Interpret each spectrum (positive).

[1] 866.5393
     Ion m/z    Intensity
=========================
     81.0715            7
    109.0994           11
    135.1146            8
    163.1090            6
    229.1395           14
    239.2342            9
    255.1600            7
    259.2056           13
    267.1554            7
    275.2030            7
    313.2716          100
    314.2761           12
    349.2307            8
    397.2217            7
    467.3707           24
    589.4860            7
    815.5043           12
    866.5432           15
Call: No confident match or formula. tR 11.2 min.

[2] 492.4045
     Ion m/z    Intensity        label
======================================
     95.0851            2
    109.1014            4
    137.1331            3
    149.1329            3
    163.1476            3
    171.1014           89   C9H15O3+
    172.1049            5
    191.1785            3
    205.1940            6    C15H25+
    219.2098            3
    287.2713            3
    439.3541            7  C30H47O2+
    440.3597            6
    457.3660           34  C30H49O3+
    458.3706            5
    475.3766          100  C30H51O4+
    476.3804           19
    492.4027           10 C30H54NO4+ (precursor)
Call: C30H54NO4+; most likely C30H50O4 as [M+NH4]+. No structure assigned. tR 11.2 min.

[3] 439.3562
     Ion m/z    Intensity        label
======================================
     95.0849            7     C7H11+
    109.1007           14     C8H13+
    121.1017            7
    123.1167            7     C9H15+
    135.1162            7    C10H15+
    147.1172            9    C11H15+
    149.1317           10    C11H17+
    159.1177            7    C12H15+
    161.1331            7    C12H17+
    165.0916            6  C10H13O2+
    175.1473            6    C13H19+
    203.1777           11    C15H23+
    205.1939            9    C15H25+
    219.1376            6  C14H19O2+
    233.1532            7  C15H21O2+
    261.1860            6  C17H25O2+
    421.3479           17   C30H45O+
    439.3544          100 C30H47O2+ (precursor)
Call: Ion formula C30H47O2+; adduct and structure open. tR 11.2 min.

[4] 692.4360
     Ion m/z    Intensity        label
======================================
     99.0808            7    C6H11O+
    195.1165            7    C15H15+
    211.1102            8   C15H15O+
    213.1264            7   C15H17O+
    263.1420           13   C19H19O+
    279.1362            7  C19H19O2+
    281.1524           29  C19H21O2+
    291.1358           28  C20H19O2+
    297.1459           12  C19H21O3+
    299.1615            9  C19H23O3+
    309.1465          100  C20H21O3+
    310.1500           15
    327.1576           61  C20H23O4+
    328.1617            7
    407.2192           22
    425.2304           34
    443.2392           13  C26H35O6+
    541.3126           11
Call: C38H62NO10+; most likely C38H58O10 as [M+NH4]+. No structure assigned. tR 11.2 min.

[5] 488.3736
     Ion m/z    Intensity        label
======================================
     95.0862            9     C7H11+
    107.0850            8     C8H11+
    109.1009           11     C8H13+
    119.0849            8     C9H11+
    135.1166            8    C10H15+
    205.1593            8   C14H21O+
    219.2074            8
    221.1496           12
    289.1762            9  C18H25O3+
    425.3407           13  C29H45O2+
    435.3257           13  C30H43O2+
    437.3414           13
    453.3340          100  C30H45O3+
    454.3398           25
    470.3460           10
    471.3452           83  C30H47O4+
    472.3514           15
    488.3709           37 C30H50NO4+ (precursor)
Call: C30H50NO4+; most likely C30H46O4 as [M+NH4]+. No structure assigned. tR 11.2 min.

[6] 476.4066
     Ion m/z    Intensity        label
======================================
    163.1474            7    C12H19+
    171.1007           52   C9H15O3+
    172.1038            9
    177.1631            8    C13H21+
    191.1787           14    C14H23+
    201.1634            9    C15H21+
    203.1769            7    C15H23+
    217.1938            7    C16H25+
    219.1719            8   C15H23O+
    325.2852           12
    343.2971            9   C24H39O+
    423.3584           19   C30H47O+
    441.3711           67  C30H49O2+
    442.3722           11
    457.3654            8
    458.3674            9
    459.3813          100  C30H51O3+
    460.3845           18
Call: C30H54NO3+; most likely C30H50O3 as [M+NH4]+. No structure assigned. tR 11.2 min.

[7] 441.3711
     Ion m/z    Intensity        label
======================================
     95.0854           10     C7H11+
    109.1009           11     C8H13+
    123.1182            7     C9H15+
    135.1159           11    C10H15+
    147.1185            7
    149.1328           11    C11H17+
    163.1485            7    C12H19+
    189.1622            6    C14H21+
    191.1785           31    C14H23+
    203.1804            9    C15H23+
    205.1942           12    C15H25+
    217.1942           13    C16H25+
    219.1723            6   C15H23O+
    405.3497           10    C30H45+
    409.3410           12   C29H45O+
    423.3584           53   C30H47O+
    424.3632           12
    441.3709          100 C30H49O2+ (precursor)
Call: Ion formula C30H49O2+; adduct and structure open. Likely class: Prenol lipids. tR 11.3 min.

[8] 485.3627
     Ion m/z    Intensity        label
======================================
    109.1021            6     C8H13+
    123.1161            8     C9H15+
    133.1010           24
    147.1164            5    C11H15+
    149.1315            8    C11H17+
    175.1105            8   C12H15O+
    193.1214           10  C12H17O2+
    207.1383            7  C13H19O2+
    229.1227            5  C15H17O2+
    273.2198            5   C19H29O+
    291.2301            6  C19H31O2+
    319.2237           15  C20H31O3+
    329.2440           10  C22H33O2+
    449.3395           27  C31H45O2+
    450.3443            7
    467.3482          100  C31H47O3+
    468.3522           21
    485.3607           69 C31H49O4+ (precursor)
Call: Ion formula C31H49O4+; adduct and structure open. tR 11.4 min.

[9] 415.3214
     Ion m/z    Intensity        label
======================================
    107.0857           31     C8H11+
    109.1011           38     C8H13+
    119.0848           29     C9H11+
    121.1006           51
    135.1151           36    C10H15+
    145.0970           38
    147.1150           34    C11H15+
    149.1324           48    C11H17+
    159.1162           62    C12H15+
    161.1315           52    C12H17+
    175.1486           46    C13H19+
    179.1423           36   C12H19O+
    201.1631           34    C15H21+
    243.2080           47    C18H27+
    313.2482           37
    381.3067           31
    397.3086           48  C27H41O2+
    415.3183          100 C27H43O3+ (precursor)
Call: Ion formula C27H43O3+; adduct and structure open. tR 11.4 min.

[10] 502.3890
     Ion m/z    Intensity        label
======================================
    109.1015            4     C8H13+
    123.1165            5     C9H15+
    133.1002           12
    147.1158            2
    149.1313            5    C11H17+
    175.1108            4   C12H15O+
    193.1202            4  C12H17O2+
    207.1369            3
    291.2299            5  C19H31O2+
    319.2255           10  C20H31O3+
    329.2454            7  C22H33O2+
    449.3394           19  C31H45O2+
    450.3408            3
    467.3495           84  C31H47O3+
    467.4131            3
    468.3522           15
    485.3607          100  C31H49O4+
    486.3644           18
Call: C31H52NO4+; most likely C31H48O4 as [M+NH4]+. No structure assigned. tR 11.4 min.

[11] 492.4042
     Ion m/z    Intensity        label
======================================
     85.0647            4
     95.0852            4     C7H11+
    109.1008            4     C8H13+
    123.1159            4     C9H15+
    163.1475            5    C12H19+
    205.1948           12    C15H25+
    219.2096           16    C16H27+
    233.2252            6    C17H29+
    269.1730           10  C15H25O4+
    311.2200           10  C18H31O4+
    439.3548            5  C30H47O2+
    440.3598            4
    441.3688            4
    457.3662           36  C30H49O3+
    458.3679            5
    475.3763          100  C30H51O4+
    476.3790           17
    492.4013            8 C30H54NO4+ (precursor)
Call: Ion formula C30H54NO4+; adduct and structure open. tR 11.5 min.

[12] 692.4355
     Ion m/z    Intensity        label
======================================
     99.0793            8    C6H11O+
    197.0955            9   C14H13O+
    213.1245            9   C15H17O+
    235.1097            8   C17H15O+
    251.1390            8
    263.1386            9
    281.1519           38  C19H21O2+
    291.1351           29  C20H19O2+
    297.1474           13  C19H21O3+
    309.1475          100  C20H21O3+
    310.1502           12
    327.1565           58  C20H23O4+
    397.2370            8  C25H33O4+
    407.2194           27
    425.2289           36
    443.2415           13  C26H35O6+
    541.3117           14
    692.4297            9 C38H62NO10+ (precursor)
Call: Ion formula C38H62NO10+; adduct and structure open. tR 11.5 min.

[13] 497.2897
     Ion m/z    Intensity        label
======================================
    151.1110           32   C10H15O+
    159.0786           12   C11H11O+
    171.0802           14   C12H11O+
    197.1318           13    C15H17+
    223.1101           13   C16H15O+
    225.1252           12   C16H17O+
    237.1259           43   C17H17O+
    247.1472           10    C19H19+
    265.1570           40   C19H21O+
    281.1522            9  C19H21O2+
    283.1678           43  C19H23O2+
    293.1525           52  C20H21O2+
    299.1624           11  C19H23O3+
    311.1630          100  C20H23O3+
    312.1666           10
    329.1728           11  C20H25O4+
    479.2770           36  C30H39O5+
    497.2850           12 C30H41O6+ (precursor)
Call: Ion formula C30H41O6+; adduct and structure open. tR 11.5 min.

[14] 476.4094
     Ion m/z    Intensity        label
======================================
     95.0852            5     C7H11+
    109.1005            8     C8H13+
    123.1166            6     C9H15+
    167.1054            7  C10H15O2+
    191.1778            5    C14H23+
    199.1465            8    C15H19+
    205.1930            8    C15H25+
    219.2090           17    C16H27+
    335.2570            8  C21H35O3+
    405.3500           27    C30H45+
    406.3528            6
    423.3603           34   C30H47O+
    424.3618            7
    441.3714          100  C30H49O2+
    442.3741           20
    459.3803           49  C30H51O3+
    460.3854            8
    476.4073           16 C30H54NO3+ (precursor)
Call: C30H54NO3+; most likely C30H50O3 as [M+NH4]+. No structure assigned. tR 11.5 min.

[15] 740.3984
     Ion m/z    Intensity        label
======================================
    105.0328           19     C7H5O+
    171.0785            6   C12H11O+
    235.1489            6    C18H19+
    263.1388            9
    281.1530           24  C19H21O2+
    291.1364           35  C20H19O2+
    309.1463          100  C20H21O3+
    310.1483            9
    327.1566           21  C20H23O4+
    327.1911            7  C21H27O3+
    351.1591            7  C22H23O4+
    369.1693            6  C22H25O5+
    407.2206           34  C26H31O4+
    413.1703           13
    425.2273           14  C26H33O5+
    431.1806           10  C27H27O5+
    589.2853            7
    740.3987            6 C41H58NO11+ (precursor)
Call: C41H58NO11+; most likely C41H54O11 as [M+NH4]+. No structure assigned. Likely class: Prenol lipids. tR 11.5 min.

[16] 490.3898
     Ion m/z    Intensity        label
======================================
     95.0855            7     C7H11+
    109.1005            9     C8H13+
    123.1167            6     C9H15+
    137.1325            6    C10H17+
    147.1168            6    C11H15+
    149.1319            6    C11H17+
    161.1320            9    C12H17+
    163.1479            6    C12H19+
    177.1630            7    C13H21+
    193.1214           10  C12H17O2+
    207.1368           11  C13H19O2+
    261.1821            7  C17H25O2+
    439.3542           45
    440.3578            8
    455.3505          100  C30H47O3+
    456.3524           20
    473.3598            6  C30H49O4+
    490.3882            7 C30H52NO4+ (precursor)
Call: C30H52NO4+; most likely C30H48O4 as [M+NH4]+. No structure assigned. Likely class: Prenol lipids. tR 11.6 min.

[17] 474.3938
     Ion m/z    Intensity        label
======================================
    135.1165           14    C10H15+
    149.1323           14    C11H17+
    161.1322           15    C12H17+
    171.1014           36   C9H15O3+
    175.1468           14    C13H19+
    187.1473           22    C14H19+
    189.1614           15    C14H21+
    191.1783           15    C14H23+
    201.1627           31    C15H21+
    219.1732           12   C15H23O+
    297.2559           22    C22H33+
    421.3437           16   C30H45O+
    439.3548          100  C30H47O2+
    440.3576           20
    455.3536           12
    456.3543           15
    457.3644           46  C30H49O3+
    474.3895           47 C30H52NO3+ (precursor)
Call: Ion formula C30H52NO3+; adduct and structure open. tR 11.6 min.

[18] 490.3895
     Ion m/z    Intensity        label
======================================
     95.0854            9     C7H11+
    109.1005           14     C8H13+
    121.1016            9
    123.1157            8     C9H15+
    137.1310            8    C10H17+
    147.1161            9    C11H15+
    159.1156            8    C12H15+
    161.1326           10    C12H17+
    177.1622            8    C13H21+
    193.1217           12  C12H17O2+
    205.1940            8    C15H25+
    207.1376           15  C13H19O2+
    261.1829            8  C17H25O2+
    439.3551           49
    440.3590            8
    455.3506          100  C30H47O3+
    456.3522           21
    473.3592            8  C30H49O4+
Call: C30H52NO4+; most likely C30H48O4 as [M+NH4]+. No structure assigned. tR 11.6 min.

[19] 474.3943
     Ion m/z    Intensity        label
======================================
    135.1165           11    C10H15+
    149.1315           15    C11H17+
    161.1318           14    C12H17+
    171.1007           19   C9H15O3+
    175.1477           14    C13H19+
    187.1467           18    C14H19+
    189.1628           15    C14H21+
    191.1782           18    C14H23+
    201.1631           32    C15H21+
    215.1781           12    C16H23+
    219.1732           17   C15H23O+
    297.2554           27    C22H33+
    337.2878           14
    421.3427           19   C30H45O+
    439.3550          100  C30H47O2+
    440.3577           21
    457.3658           35  C30H49O3+
    474.3917           53 C30H52NO3+ (precursor)
Call: C30H52NO3+; most likely C30H48O3 as [M+NH4]+. No structure assigned. tR 11.7 min.

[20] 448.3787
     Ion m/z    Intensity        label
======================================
    164.0701            2
    430.3664          100 C28H48NO2+
    431.3690           24
    448.3765           61 C28H50NO3+ (precursor)
Call: Ion formula C28H50NO3+; adduct and structure open. tR 11.7 min.

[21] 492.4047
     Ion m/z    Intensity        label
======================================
    109.1002            7     C8H13+
    125.0965            5    C8H13O+
    163.1468            5    C12H19+
    171.1006           83   C9H15O3+
    191.1800            4    C14H23+
    205.1938           22    C15H25+
    219.2088            6    C16H27+
    249.1824            6  C16H25O2+
    275.1989            5  C18H27O2+
    413.3362           14  C28H45O2+
    431.3477            6  C28H47O3+
    439.3545           11  C30H47O2+
    440.3570            6
    456.3521            6
    457.3648           92  C30H49O3+
    458.3663           13
    475.3758          100  C30H51O4+
    476.3771           14
Call: Ion formula C30H54NO4+; adduct and structure open. tR 11.7 min.

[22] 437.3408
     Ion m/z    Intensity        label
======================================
     95.0842            8     C7H11+
    111.1170            5     C8H15+
    123.1148            4     C9H15+
    147.1152            7    C11H15+
    159.1151            6    C12H15+
    191.1792           11    C14H23+
    193.1242            4  C12H17O2+
    205.1949            6    C15H25+
    217.1936           13    C16H25+
    229.1924            4    C17H25+
    233.1512            4  C15H21O2+
    265.1567           15   C19H21O+
    311.2713           54    C23H35+
    312.2752            8
    323.2708           26    C24H35+
    324.2776           12
    419.3300           20   C30H43O+
    437.3385          100 C30H45O2+ (precursor)
Call: Ion formula C30H45O2+; adduct and structure open. tR 11.7 min.

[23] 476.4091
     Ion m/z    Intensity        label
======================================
     95.0853            5     C7H11+
    109.1015            4     C8H13+
    121.1011            3
    123.1162            4     C9H15+
    163.1472            6    C12H19+
    177.1615            3
    189.1628            6    C14H21+
    191.1781           10    C14H23+
    205.1942            7    C15H25+
    259.2397            3
    287.2716            6    C21H35+
    299.2701            5    C22H35+
    305.2456           10  C20H33O2+
    423.3596           14   C30H47O+
    441.3710          100  C30H49O2+
    442.3738           22
    459.3805           19  C30H51O3+
    460.3825            4
Call: Ion formula C30H54NO3+; adduct and structure open. tR 11.7 min.

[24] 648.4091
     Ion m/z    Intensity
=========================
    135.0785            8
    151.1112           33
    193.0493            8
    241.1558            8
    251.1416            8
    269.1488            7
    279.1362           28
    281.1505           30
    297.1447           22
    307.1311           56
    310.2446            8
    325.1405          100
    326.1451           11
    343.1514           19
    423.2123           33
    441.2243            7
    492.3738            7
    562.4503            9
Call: Unassigned. tR 11.8 min.

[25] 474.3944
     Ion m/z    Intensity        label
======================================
     95.0855            6     C7H11+
    163.1110           34   C11H15O+
    177.1266            8   C12H17O+
    205.1576            6   C14H21O+
    205.1931            7    C15H25+
    219.2093            6    C16H27+
    233.2274            7    C17H29+
    261.1823            7  C17H25O2+
    265.1782            8  C16H25O3+
    411.3629           11   C29H47O+
    421.3426           13   C30H45O+
    439.3552          100  C30H47O2+
    440.3565           22
    455.3587            6
    456.3551           10
    457.3639           73  C30H49O3+
    458.3676           14
    474.3906           81 C30H52NO3+ (precursor)
Call: C30H52NO3+; most likely C30H48O3 as [M+NH4]+. No structure assigned. tR 11.9 min.

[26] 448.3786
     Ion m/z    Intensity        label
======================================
    412.3534            1
    429.3355            2
    430.3664           79 C28H48NO2+
    431.3684           18
    448.3762          100 C28H50NO3+ (precursor)
Call: Ion formula C28H50NO3+; adduct and structure open. tR 11.9 min.

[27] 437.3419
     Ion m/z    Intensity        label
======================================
     95.0853            8     C7H11+
    109.1001            7     C8H13+
    121.0995            4
    123.1167            5     C9H15+
    149.1319            6    C11H17+
    163.0740           11  C10H11O2+
    163.1471            5    C12H19+
    191.1781            4    C14H23+
    205.1942           31    C15H25+
    219.1372            4  C14H19O2+
    219.2087           13    C16H27+
    231.1353           11  C15H19O2+
    233.1515            6  C15H21O2+
    311.2716            9    C23H35+
    327.2294            3  C22H31O2+
    341.2428            4  C23H33O2+
    419.3279            9   C30H43O+
    437.3390          100 C30H45O2+ (precursor)
Call: Ion formula C30H45O2+; adduct and structure open. tR 12.0 min.

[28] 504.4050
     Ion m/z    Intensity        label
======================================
    121.1003            6
    123.1158            7     C9H15+
    149.1309            6    C11H17+
    161.1322           16    C12H17+
    191.1781           11    C14H23+
    217.1941           13    C16H25+
    223.1308           13  C13H19O3+
    245.2241            7    C18H29+
    255.2089            6    C19H27+
    273.2195           11   C19H29O+
    291.2297           11  C19H31O2+
    441.3696            9  C30H49O2+
    443.3489           12  C29H47O3+
    451.3521           16  C31H47O2+
    469.3654          100  C31H49O3+
    470.3675           24
    487.3746           43  C31H51O4+
    488.3781            9
Call: Ion formula C31H54NO4+; adduct and structure open. tR 12.0 min.

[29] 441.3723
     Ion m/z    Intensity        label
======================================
     95.0850            5     C7H11+
    109.0995            6     C8H13+
    121.0998            4
    133.1014            5
    135.1171            6    C10H15+
    147.1141            4
    161.1316            5    C12H17+
    163.1475            4    C12H19+
    175.1466            4    C13H19+
    189.1616            5    C14H21+
    191.1775           10    C14H23+
    203.1784            5    C15H23+
    205.1935            4    C15H25+
    207.1729            4   C14H23O+
    217.1933            4    C16H25+
    423.3598           19   C30H47O+
    424.3603            4
    441.3694          100 C30H49O2+ (precursor)
Call: Ion formula C30H49O2+; adduct and structure open. tR 12.0 min.

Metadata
Sample origin: Euphorbia cyparissias
Acquired on: Maxis II q-TOF
Preparation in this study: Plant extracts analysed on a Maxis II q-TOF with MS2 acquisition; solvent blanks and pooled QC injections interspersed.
Dataset: Various plant parts
Tags: Euphorbia, LC-MS
MassIVE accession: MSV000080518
